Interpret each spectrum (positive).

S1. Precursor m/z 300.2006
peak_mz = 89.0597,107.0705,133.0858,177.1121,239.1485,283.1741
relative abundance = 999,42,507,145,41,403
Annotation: Hexaethylene glycol, OCCOCCOCCOCCOCCOCCO or a close isomer (C12H26O7, [M+NH4]+). (p = 0.95). RT = 676 s.
Structure candidates for C12H26O7 [M+NH4]+, most likely first: Hexaethylene glycol, OCCOCCOCCOCCOCCOCCO, p=0.47; not listed, p=0.53
Fragment ions: 283.1741 C12H27O7+; 239.1485 C10H23O6+; 133.0858 C6H13O3+; 107.0705 C4H11O3+; 89.0597 C4H9O2+

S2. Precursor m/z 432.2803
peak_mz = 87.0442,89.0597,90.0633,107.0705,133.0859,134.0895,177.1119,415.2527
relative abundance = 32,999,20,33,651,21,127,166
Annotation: Nonaethylene glycol, OCCOCCOCCOCCOCCOCCOCCOCCOCCO or a close isomer (C18H38O10, [M+NH4]+). (p = 0.94). RT = 677 s.
Structure candidates for C18H38O10 [M+NH4]+, most likely first: Nonaethylene glycol, OCCOCCOCCOCCOCCOCCOCCOCCOCCO, p=0.44; not listed, p=0.56
Fragment ions: 415.2527 C18H39O10+; 177.1119 C8H17O4+; 133.0859 C6H13O3+; 89.0597 C4H9O2+

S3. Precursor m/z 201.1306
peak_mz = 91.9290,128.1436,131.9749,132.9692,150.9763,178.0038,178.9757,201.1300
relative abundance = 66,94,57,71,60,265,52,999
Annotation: Unassigned. RT = 679 s

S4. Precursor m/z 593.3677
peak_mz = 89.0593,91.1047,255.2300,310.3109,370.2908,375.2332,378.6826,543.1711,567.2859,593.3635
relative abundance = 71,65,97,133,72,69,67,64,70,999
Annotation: Unassigned. RT = 681 s

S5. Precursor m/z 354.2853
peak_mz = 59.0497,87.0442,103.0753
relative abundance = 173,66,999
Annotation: Ion C17H40NO6+, likely [M+NH4]+ of C17H36O6; structure open. (p = 0.94). RT = 682 s.
Structure candidates for C17H36O6 [M+NH4]+, most likely first: CCCCOCCOCCOCOCCOCCOCCCC, p=0.24; not listed, p=0.76
Fragment ions: 103.0753 C5H11O2+; 87.0442 C4H7O2+; 59.0497 C3H7O+

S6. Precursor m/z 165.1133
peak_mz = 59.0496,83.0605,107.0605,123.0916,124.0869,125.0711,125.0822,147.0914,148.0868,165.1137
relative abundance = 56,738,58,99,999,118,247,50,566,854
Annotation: Composition C8H13N4+; not identified further. (p = 1.00). RT = 683 s.
Fragment ions: 165.1137 C8H13N4+ (precursor); 148.0868 C8H10N3+; 125.0822 C5H9N4+; 124.0869 C6H10N3+; 123.0916 C7H11N2+; 107.0605 C6H7N2+; 83.0605 C4H7N2+

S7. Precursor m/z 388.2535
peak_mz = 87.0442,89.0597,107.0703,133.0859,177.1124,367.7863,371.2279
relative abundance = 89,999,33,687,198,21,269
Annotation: Octaethylene glycol, OCCOCCOCCOCCOCCOCCOCCOCCO or a close isomer (C16H34O9, [M+NH4]+). Class: Organooxygen compounds. (p = 0.93). RT = 684 s.
Structure candidates for C16H34O9 [M+NH4]+, most likely first: Octaethylene glycol, OCCOCCOCCOCCOCCOCCOCCOCCO, p=0.45; not listed, p=0.55
Fragment ions: 371.2279 C16H35O9+; 177.1124 C8H17O4+; 133.0859 C6H13O3+; 89.0597 C4H9O2+; 87.0442 C4H7O2+

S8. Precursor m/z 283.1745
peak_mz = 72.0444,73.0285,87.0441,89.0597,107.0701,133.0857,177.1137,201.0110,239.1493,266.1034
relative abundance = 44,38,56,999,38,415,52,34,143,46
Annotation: [M+H]+, C12H26O7, OCCOCCOCCOCCOCCOCCO, Hexaethylene glycol [level 2]. RT = 684 s.
Fragment ions: 239.1493 C10H23O6+; 133.0857 C6H13O3+ (piece *CCOCCOCCO); 89.0597 C4H9O2+ (piece *CCOCCO); 87.0441 C4H7O2+

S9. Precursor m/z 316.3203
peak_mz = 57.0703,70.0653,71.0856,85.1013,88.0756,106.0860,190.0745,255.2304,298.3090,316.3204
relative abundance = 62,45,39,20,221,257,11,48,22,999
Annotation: Composition C19H42NO2+; not identified further. (p = 1.00). RT = 685 s.
Fragment ions: 316.3204 C19H42NO2+ (precursor); 298.3090 C19H40NO+; 85.1013 C6H13+; 71.0856 C5H11+; 57.0703 C4H9+

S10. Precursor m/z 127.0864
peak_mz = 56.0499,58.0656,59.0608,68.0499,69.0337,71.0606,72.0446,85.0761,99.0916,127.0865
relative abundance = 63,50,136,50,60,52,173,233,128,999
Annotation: Composition C6H11N2O+; not identified further. (p = 1.00). RT = 686 s.
Fragment ions: 127.0865 C6H11N2O+ (precursor); 99.0916 C5H11N2+; 85.0761 C4H9N2+; 72.0446 C3H6NO+; 71.0606 C3H7N2+; 69.0337 C4H5O+; 68.0499 C4H6N+; 59.0608 C2H7N2+; 58.0656 C3H8N+; 56.0499 C3H6N+

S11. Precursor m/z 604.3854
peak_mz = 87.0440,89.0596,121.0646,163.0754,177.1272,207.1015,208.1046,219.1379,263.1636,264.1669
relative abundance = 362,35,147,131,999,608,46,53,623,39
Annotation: Cc1cc(CCC(=O)OCCOCCOCCOC(=O)CCc2cc(C)c(O)c(C(C)(C)C)c2)cc(C(C)(C)C)c1O or a close isomer (C34H50O8, [M+NH4]+). (p = 0.94). RT = 687 s.
Structure candidates for C34H50O8 [M+NH4]+, most likely first: Cc1cc(CCC(=O)OCCOCCOCCOC(=O)CCc2cc(C)c(O)c(C(C)(C)C)c2)cc(C(C)(C)C)c1O, p=0.43; not listed, p=0.57
Fragment ions: 263.1636 C16H23O3+; 219.1379 C14H19O2+; 207.1015 C12H15O3+; 177.1272 C12H17O+; 163.0754 C10H11O2+; 121.0646 C8H9O+; 87.0440 C4H7O2+

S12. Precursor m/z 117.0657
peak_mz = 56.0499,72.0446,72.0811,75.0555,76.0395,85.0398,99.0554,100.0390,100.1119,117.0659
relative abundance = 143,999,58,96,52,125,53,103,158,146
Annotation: Ion C4H9N2O2+, likely [M+H]+ of C4H8N2O2; structure open. (p = 0.93). RT = 687 s.
Fragment ions: 117.0659 C4H9N2O2+ (precursor); 100.0390 C4H6NO2+; 99.0554 C4H7N2O+; 85.0398 C3H5N2O+; 76.0395 C2H6NO2+; 75.0555 C2H7N2O+; 72.0446 C3H6NO+; 56.0499 C3H6N+

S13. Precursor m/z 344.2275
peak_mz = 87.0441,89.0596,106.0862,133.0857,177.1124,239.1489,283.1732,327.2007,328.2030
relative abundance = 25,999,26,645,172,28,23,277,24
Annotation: heptaethylene glycol, OCCOCCOCCOCCOCCOCCOCCO or a close isomer (C14H30O8, [M+NH4]+). (p = 0.98). RT = 690 s.
Structure candidates for C14H30O8 [M+NH4]+, most likely first: heptaethylene glycol, OCCOCCOCCOCCOCCOCCOCCO, p=0.48; not listed, p=0.52
Fragment ions: 327.2007 C14H31O8+; 177.1124 C8H17O4+; 133.0857 C6H13O3+; 89.0596 C4H9O2+

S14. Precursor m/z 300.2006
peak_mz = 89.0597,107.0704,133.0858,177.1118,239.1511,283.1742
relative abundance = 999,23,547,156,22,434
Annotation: Hexaethylene glycol, OCCOCCOCCOCCOCCOCCO or a close isomer (C12H26O7, [M+NH4]+). (p = 0.95). RT = 691 s.
Structure candidates for C12H26O7 [M+NH4]+, most likely first: Hexaethylene glycol, OCCOCCOCCOCCOCCOCCO, p=0.47; not listed, p=0.53
Fragment ions: 283.1742 C12H27O7+; 133.0858 C6H13O3+; 89.0597 C4H9O2+

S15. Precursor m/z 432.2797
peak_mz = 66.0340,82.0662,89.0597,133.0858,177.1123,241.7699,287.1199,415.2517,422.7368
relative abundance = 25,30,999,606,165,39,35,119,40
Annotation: Nonaethylene glycol, OCCOCCOCCOCCOCCOCCOCCOCCOCCO or a close isomer (C18H38O10, [M+NH4]+). Class: Organooxygen compounds. (p = 0.93). RT = 692 s.
Structure candidates for C18H38O10 [M+NH4]+, most likely first: Nonaethylene glycol, OCCOCCOCCOCCOCCOCCOCCOCCOCCO, p=0.43; not listed, p=0.57
Fragment ions: 415.2517 C18H39O10+; 177.1123 C8H17O4+; 133.0858 C6H13O3+; 89.0597 C4H9O2+

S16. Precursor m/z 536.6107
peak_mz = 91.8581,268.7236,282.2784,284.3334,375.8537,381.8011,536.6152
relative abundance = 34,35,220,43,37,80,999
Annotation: Unknown. RT = 695 s

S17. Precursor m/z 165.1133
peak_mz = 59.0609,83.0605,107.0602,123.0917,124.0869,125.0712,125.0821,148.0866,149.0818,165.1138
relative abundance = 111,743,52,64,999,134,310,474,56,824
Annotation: Composition C8H13N4+; not identified further. (p = 1.00). RT = 698 s.
Fragment ions: 165.1138 C8H13N4+ (precursor); 149.0818 C7H9N4+; 148.0866 C8H10N3+; 125.0821 C5H9N4+; 124.0869 C6H10N3+; 123.0917 C7H11N2+; 107.0602 C6H7N2+; 83.0605 C4H7N2+; 59.0609 C2H7N2+

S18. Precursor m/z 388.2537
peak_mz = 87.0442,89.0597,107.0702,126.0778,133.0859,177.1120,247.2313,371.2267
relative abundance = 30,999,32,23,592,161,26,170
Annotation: Octaethylene glycol, OCCOCCOCCOCCOCCOCCOCCOCCO or a close isomer (C16H34O9, [M+NH4]+). (p = 0.92). RT = 699 s.
Structure candidates for C16H34O9 [M+NH4]+, most likely first: Octaethylene glycol, OCCOCCOCCOCCOCCOCCOCCOCCO, p=0.45; not listed, p=0.55
Fragment ions: 371.2267 C16H35O9+; 177.1120 C8H17O4+; 133.0859 C6H13O3+; 89.0597 C4H9O2+

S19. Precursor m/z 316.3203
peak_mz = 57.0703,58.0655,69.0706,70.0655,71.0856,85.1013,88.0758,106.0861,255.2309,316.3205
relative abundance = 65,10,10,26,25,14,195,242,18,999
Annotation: Composition C19H42NO2+; not identified further. (p = 1.00). RT = 700 s.
Fragment ions: 316.3205 C19H42NO2+ (precursor); 85.1013 C6H13+; 71.0856 C5H11+; 69.0706 C5H9+; 57.0703 C4H9+

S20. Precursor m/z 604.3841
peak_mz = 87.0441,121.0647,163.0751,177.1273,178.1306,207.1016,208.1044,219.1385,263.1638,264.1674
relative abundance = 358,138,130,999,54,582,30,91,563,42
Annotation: Cc1cc(CCC(=O)OCCOCCOCCOC(=O)CCc2cc(C)c(O)c(C(C)(C)C)c2)cc(C(C)(C)C)c1O or a close isomer (C34H50O8, [M+NH4]+). Class: Benzene and substituted derivatives. (p = 0.94). RT = 702 s.
Structure candidates for C34H50O8 [M+NH4]+, most likely first: Cc1cc(CCC(=O)OCCOCCOCCOC(=O)CCc2cc(C)c(O)c(C(C)(C)C)c2)cc(C(C)(C)C)c1O, p=0.43; not listed, p=0.57
Fragment ions: 263.1638 C16H23O3+; 219.1385 C14H19O2+; 207.1016 C12H15O3+; 177.1273 C12H17O+; 163.0751 C10H11O2+; 121.0647 C8H9O+; 87.0441 C4H7O2+

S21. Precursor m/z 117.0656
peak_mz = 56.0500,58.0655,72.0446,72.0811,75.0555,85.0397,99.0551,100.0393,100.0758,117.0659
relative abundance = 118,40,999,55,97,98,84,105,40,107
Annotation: Ion C4H9N2O2+, likely [M+H]+ of C4H8N2O2; structure open. (p = 0.94). RT = 702 s.
Fragment ions: 117.0659 C4H9N2O2+ (precursor); 100.0393 C4H6NO2+; 99.0551 C4H7N2O+; 85.0397 C3H5N2O+; 75.0555 C2H7N2O+; 72.0446 C3H6NO+; 58.0655 C3H8N+; 56.0500 C3H6N+

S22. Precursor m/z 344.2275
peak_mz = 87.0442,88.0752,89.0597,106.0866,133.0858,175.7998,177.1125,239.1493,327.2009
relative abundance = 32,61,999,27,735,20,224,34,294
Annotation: heptaethylene glycol, OCCOCCOCCOCCOCCOCCOCCO or a close isomer (C14H30O8, [M+NH4]+). (p = 0.97). RT = 706 s.
Structure candidates for C14H30O8 [M+NH4]+, most likely first: heptaethylene glycol, OCCOCCOCCOCCOCCOCCOCCO, p=0.48; not listed, p=0.52
Fragment ions: 327.2009 C14H31O8+; 177.1125 C8H17O4+; 133.0858 C6H13O3+; 89.0597 C4H9O2+

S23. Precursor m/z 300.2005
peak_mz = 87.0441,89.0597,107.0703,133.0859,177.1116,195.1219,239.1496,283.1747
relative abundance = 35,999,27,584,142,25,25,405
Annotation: Hexaethylene glycol, OCCOCCOCCOCCOCCOCCO or a close isomer (C12H26O7, [M+NH4]+). (p = 0.95). RT = 706 s.
Structure candidates for C12H26O7 [M+NH4]+, most likely first: Hexaethylene glycol, OCCOCCOCCOCCOCCOCCO, p=0.47; not listed, p=0.53
Fragment ions: 283.1747 C12H27O7+; 133.0859 C6H13O3+; 89.0597 C4H9O2+

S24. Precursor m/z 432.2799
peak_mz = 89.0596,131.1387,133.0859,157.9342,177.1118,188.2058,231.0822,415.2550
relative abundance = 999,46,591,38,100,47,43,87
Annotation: Nonaethylene glycol, OCCOCCOCCOCCOCCOCCOCCOCCOCCO or a close isomer (C18H38O10, [M+NH4]+). (p = 0.93). RT = 708 s.
Structure candidates for C18H38O10 [M+NH4]+, most likely first: Nonaethylene glycol, OCCOCCOCCOCCOCCOCCOCCOCCOCCO, p=0.43; not listed, p=0.57
Fragment ions: 415.2550 C18H39O10+; 177.1118 C8H17O4+; 133.0859 C6H13O3+; 89.0596 C4H9O2+

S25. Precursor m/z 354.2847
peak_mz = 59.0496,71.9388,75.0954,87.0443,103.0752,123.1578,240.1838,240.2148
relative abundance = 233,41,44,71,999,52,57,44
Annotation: Ion C17H40NO6+, likely [M+NH4]+ of C17H36O6; structure open. Class: Organooxygen compounds. (p = 0.92). RT = 713 s.
Structure candidates for C17H36O6 [M+NH4]+, most likely first: CCCCOCCOCCOCOCCOCCOCCCC, p=0.24; not listed, p=0.76
Fragment ions: 103.0752 C5H11O2+; 87.0443 C4H7O2+; 59.0496 C3H7O+

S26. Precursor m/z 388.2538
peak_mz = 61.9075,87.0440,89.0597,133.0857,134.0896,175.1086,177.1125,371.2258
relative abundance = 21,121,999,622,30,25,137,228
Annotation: Octaethylene glycol, OCCOCCOCCOCCOCCOCCOCCOCCO or a close isomer (C16H34O9, [M+NH4]+). (p = 0.92). RT = 714 s.
Structure candidates for C16H34O9 [M+NH4]+, most likely first: Octaethylene glycol, OCCOCCOCCOCCOCCOCCOCCOCCO, p=0.45; not listed, p=0.55
Fragment ions: 371.2258 C16H35O9+; 177.1125 C8H17O4+; 133.0857 C6H13O3+; 89.0597 C4H9O2+; 87.0440 C4H7O2+

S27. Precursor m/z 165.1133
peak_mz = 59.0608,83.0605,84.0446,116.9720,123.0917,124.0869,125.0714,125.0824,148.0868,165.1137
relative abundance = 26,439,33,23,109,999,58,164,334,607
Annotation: Composition C8H13N4+; not identified further. (p = 1.00). RT = 715 s.
Fragment ions: 165.1137 C8H13N4+ (precursor); 148.0868 C8H10N3+; 125.0824 C5H9N4+; 124.0869 C6H10N3+; 123.0917 C7H11N2+; 83.0605 C4H7N2+

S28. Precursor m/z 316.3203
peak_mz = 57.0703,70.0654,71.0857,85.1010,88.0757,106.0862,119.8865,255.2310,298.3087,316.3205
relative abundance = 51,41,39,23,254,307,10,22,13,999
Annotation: Composition C19H42NO2+; not identified further. (p = 1.00). RT = 716 s.
Fragment ions: 316.3205 C19H42NO2+ (precursor); 85.1010 C6H13+; 71.0857 C5H11+; 57.0703 C4H9+

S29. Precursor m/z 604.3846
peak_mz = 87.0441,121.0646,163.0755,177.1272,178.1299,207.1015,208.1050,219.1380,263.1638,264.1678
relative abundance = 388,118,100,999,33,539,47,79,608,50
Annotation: Cc1cc(CCC(=O)OCCOCCOCCOC(=O)CCc2cc(C)c(O)c(C(C)(C)C)c2)cc(C(C)(C)C)c1O or a close isomer (C34H50O8, [M+NH4]+). (p = 0.94). RT = 718 s.
Structure candidates for C34H50O8 [M+NH4]+, most likely first: Cc1cc(CCC(=O)OCCOCCOCCOC(=O)CCc2cc(C)c(O)c(C(C)(C)C)c2)cc(C(C)(C)C)c1O, p=0.43; not listed, p=0.57
Fragment ions: 263.1638 C16H23O3+; 219.1380 C14H19O2+; 207.1015 C12H15O3+; 177.1272 C12H17O+; 163.0755 C10H11O2+; 121.0646 C8H9O+; 87.0441 C4H7O2+

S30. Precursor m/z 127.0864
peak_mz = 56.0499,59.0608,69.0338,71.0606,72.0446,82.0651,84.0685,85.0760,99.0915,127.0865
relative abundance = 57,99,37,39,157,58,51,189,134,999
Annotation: Ion C6H11N2O+, likely [M+H]+ of C6H10N2O; structure open. (p = 0.88). RT = 718 s.
Structure candidates for C6H10N2O [M+H]+, most likely first: CC1=NN(C=O)C(C)C1 (in silico), p=0.10; not listed, p=0.90
Fragment ions: 127.0865 C6H11N2O+ (precursor); 99.0915 C5H11N2+; 85.0760 C4H9N2+; 82.0651 C5H8N+; 72.0446 C3H6NO+; 71.0606 C3H7N2+; 69.0338 C4H5O+; 59.0608 C2H7N2+; 56.0499 C3H6N+

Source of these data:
Acquired on: Q Exactive
Study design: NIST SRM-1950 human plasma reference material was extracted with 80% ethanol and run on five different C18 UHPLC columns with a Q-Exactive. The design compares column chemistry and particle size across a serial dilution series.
Method: Luna 1.6 um C18 PS
Run type: blank
Data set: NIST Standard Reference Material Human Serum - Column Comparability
